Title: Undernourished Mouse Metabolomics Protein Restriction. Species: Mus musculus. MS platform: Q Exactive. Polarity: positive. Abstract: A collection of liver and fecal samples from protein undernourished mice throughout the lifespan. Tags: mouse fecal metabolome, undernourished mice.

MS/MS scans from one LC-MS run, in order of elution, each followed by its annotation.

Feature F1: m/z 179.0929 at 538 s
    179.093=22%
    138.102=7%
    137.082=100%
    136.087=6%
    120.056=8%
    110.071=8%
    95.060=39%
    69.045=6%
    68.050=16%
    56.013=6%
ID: Ion formula C8H11N4O+; adduct and structure open. Estimated probability 1.00.
Assigned peaks: 56.013 C2H2NO+ | 68.050 C4H6N+ | 69.045 C3H5N2+ | 95.060 C5H7N2+ | 110.071 C5H8N3+ | 120.056 C6H6N3+ | 136.087 C7H10N3+ | 137.082 C6H9N4+ | 179.093 precursor

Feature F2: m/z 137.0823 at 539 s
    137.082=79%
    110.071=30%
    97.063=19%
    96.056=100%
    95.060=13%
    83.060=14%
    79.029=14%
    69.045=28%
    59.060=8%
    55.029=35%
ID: Ion formula C6H9N4+; adduct and structure open. Estimated probability 1.00.
Assigned peaks: 55.029 C2H3N2+ | 59.060 C2H7N2+ | 69.045 C3H5N2+ | 79.029 C4H3N2+ | 83.060 C4H7N2+ | 95.060 C5H7N2+ | 96.056 C4H6N3+ | 110.071 C5H8N3+ | 137.082 precursor

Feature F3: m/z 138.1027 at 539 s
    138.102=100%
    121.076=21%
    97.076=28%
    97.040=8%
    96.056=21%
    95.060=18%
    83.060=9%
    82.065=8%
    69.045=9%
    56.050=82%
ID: Ion formula C7H12N3+; adduct and structure open. Estimated probability 1.00.
Assigned peaks: 56.050 C3H6N+ | 69.045 C3H5N2+ | 82.065 C5H8N+ | 83.060 C4H7N2+ | 95.060 C5H7N2+ | 96.056 C4H6N3+ | 97.076 C5H9N2+ | 121.076 C7H9N2+ | 138.102 precursor

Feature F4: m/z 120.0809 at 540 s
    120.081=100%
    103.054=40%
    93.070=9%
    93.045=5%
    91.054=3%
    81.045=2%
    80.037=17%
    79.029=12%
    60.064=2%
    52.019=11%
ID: Ion formula C8H10N+; adduct and structure open. Estimated probability 1.00.
Assigned peaks: 52.019 C3H2N+ | 91.054 C7H7+ | 93.070 C7H9+ | 103.054 C8H7+ | 120.081 precursor

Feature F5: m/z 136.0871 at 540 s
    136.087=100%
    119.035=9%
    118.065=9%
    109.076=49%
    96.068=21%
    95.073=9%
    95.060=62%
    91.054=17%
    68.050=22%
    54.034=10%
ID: Ion formula C7H10N3+; adduct and structure open. Estimated probability 1.00.
Assigned peaks: 54.034 C3H4N+ | 68.050 C4H6N+ | 95.060 C5H7N2+ | 109.076 C6H9N2+ | 136.087 precursor

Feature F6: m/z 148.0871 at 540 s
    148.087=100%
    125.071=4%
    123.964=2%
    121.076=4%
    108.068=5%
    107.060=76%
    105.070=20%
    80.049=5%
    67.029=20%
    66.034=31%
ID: Ion formula C8H10N3+; adduct and structure open. Estimated probability 1.00.
Assigned peaks: 66.034 C4H4N+ | 67.029 C3H3N2+ | 80.049 C5H6N+ | 107.060 C6H7N2+ | 121.076 C7H9N2+ | 148.087 precursor

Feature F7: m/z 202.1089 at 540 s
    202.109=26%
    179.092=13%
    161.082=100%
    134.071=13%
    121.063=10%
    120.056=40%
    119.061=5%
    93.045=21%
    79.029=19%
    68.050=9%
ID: Ion formula C10H12N5+; adduct and structure open. Estimated probability 1.00.
Assigned peaks: 68.050 C4H6N+ | 79.029 C4H3N2+ | 93.045 C5H5N2+ | 119.061 C7H7N2+ | 120.056 C6H6N3+ | 134.071 C7H8N3+ | 161.082 C8H9N4+ | 202.109 precursor

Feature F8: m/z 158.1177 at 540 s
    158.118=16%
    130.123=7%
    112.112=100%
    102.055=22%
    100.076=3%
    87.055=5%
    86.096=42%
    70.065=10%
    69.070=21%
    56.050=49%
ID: Likely formula C8H15NO2 ([M+H]+, ion C8H16NO2+). Estimated probability 0.87.
Ranked candidates for C8H15NO2 [M+H]+: 2-(ethenylamino)-4-methylpentanoic acid, C=CNC(CC(C)C)C(=O)O 0.13 | 2-methyl-4-(2-methylpropyl)-1,3-oxazolidin-5-one, CC(C)CC1NC(C)OC1=O 0.04 | none of these 0.83
Assigned peaks: 56.050 C3H6N+ | 69.070 C5H9+ | 70.065 C4H8N+ | 86.096 C5H12N+ | 102.055 C4H8NO2+ | 112.112 C7H14N+ | 130.123 C7H16NO+ | 158.118 precursor
